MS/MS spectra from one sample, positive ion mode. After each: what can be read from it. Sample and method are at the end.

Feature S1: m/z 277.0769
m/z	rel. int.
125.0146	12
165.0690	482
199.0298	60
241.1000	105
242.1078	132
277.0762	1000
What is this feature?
Composition C19H14Cl+; not identified further. Class: Triphenyl compounds. Estimated probability 0.97. Retention time: 6.8 min.

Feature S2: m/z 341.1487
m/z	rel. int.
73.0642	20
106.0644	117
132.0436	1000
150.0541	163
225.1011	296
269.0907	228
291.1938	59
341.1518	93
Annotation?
Composition C19H21N2O4+; not identified further. Estimated probability 0.99. Retention time: 7.0 min.

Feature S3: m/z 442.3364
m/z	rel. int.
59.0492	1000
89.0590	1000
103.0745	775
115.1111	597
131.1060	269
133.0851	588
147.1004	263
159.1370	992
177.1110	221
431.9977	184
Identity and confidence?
Ion C21H48NO8+, likely [M+NH4]+ of C21H44O8; structure open. Estimated probability 0.92. Retention time: 7.4 min.

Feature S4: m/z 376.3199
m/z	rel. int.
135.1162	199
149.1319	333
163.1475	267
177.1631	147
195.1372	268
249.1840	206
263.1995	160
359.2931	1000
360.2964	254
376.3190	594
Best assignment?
Composition C24H42NO2+; not identified further. Class: Steroids and steroid derivatives. Estimated probability 1.00. Retention time: 7.5 min.

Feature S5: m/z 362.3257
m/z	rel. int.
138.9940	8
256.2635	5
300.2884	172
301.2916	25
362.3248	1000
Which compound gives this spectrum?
Composition C20H44NO4+; not identified further. Estimated probability 0.97. Retention time: 7.6 min.
Ranked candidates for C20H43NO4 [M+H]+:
CCCCCCCCCCCCN(CCOCCO)CCOCCO: 0.46
not listed: 0.54

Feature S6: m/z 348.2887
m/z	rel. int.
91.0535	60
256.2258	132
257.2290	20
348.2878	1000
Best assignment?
Ion C22H38NO2+, likely [M]+ of C22H38NO2; structure open. Estimated probability 0.97. Retention time: 7.6 min.
Ranked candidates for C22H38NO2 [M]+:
C[N+](C)(CCCCCCCCCCCCC(=O)O)Cc1ccccc1 (in silico): 0.16
Benzyl-(1-methoxycarbonyl-undecyl)-dimethyl-ammonium, CCCCCCCCCCC(C(=O)OC)[N+](C)(C)Cc1ccccc1: 0.07
not listed: 0.77

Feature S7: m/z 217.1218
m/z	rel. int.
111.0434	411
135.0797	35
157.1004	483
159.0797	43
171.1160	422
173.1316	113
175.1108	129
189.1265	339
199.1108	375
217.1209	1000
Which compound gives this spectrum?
Composition C14H17O2+; not identified further. Estimated probability 1.00. Retention time: 7.8 min.

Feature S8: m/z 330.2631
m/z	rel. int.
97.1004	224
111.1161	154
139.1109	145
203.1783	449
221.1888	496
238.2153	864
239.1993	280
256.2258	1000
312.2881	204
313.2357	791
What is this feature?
Composition C18H36NO4+; not identified further. Estimated probability 1.00. Retention time: 7.8 min.

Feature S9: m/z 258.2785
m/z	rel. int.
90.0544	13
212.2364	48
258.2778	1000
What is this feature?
Composition C16H36NO+; not identified further. Estimated probability 0.99. Retention time: 7.8 min.

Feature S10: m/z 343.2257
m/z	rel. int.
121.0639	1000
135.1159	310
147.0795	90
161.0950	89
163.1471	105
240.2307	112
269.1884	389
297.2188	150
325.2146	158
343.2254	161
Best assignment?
Ion C22H31O3+, likely [M+H]+ of C22H30O3; structure open. Class: Steroids and steroid derivatives. Estimated probability 0.96. Retention time: 8.3 min.
Ranked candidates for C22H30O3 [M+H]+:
3-oxo-23,24-bisnorchola-1,4-dien-22-oate, CC(C(=O)O)C1CCC2C3CCC4=CC(=O)C=CC4(C)C3CCC12C: 0.34
not listed: 0.66

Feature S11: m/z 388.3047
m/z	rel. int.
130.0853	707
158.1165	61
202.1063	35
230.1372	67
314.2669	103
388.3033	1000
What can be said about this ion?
Best ion formula, uncertain: C21H42NO5+. Estimated probability 0.90. Retention time: 8.3 min.

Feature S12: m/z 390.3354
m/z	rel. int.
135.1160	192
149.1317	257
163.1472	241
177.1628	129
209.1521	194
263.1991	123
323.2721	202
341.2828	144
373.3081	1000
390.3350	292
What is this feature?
Composition C25H44NO2+; not identified further. Class: Steroids and steroid derivatives. Estimated probability 1.00. Retention time: 8.6 min.

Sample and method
Source given for the study: environmental samples
Acquired on: LTQ Orbitrap Elite
Study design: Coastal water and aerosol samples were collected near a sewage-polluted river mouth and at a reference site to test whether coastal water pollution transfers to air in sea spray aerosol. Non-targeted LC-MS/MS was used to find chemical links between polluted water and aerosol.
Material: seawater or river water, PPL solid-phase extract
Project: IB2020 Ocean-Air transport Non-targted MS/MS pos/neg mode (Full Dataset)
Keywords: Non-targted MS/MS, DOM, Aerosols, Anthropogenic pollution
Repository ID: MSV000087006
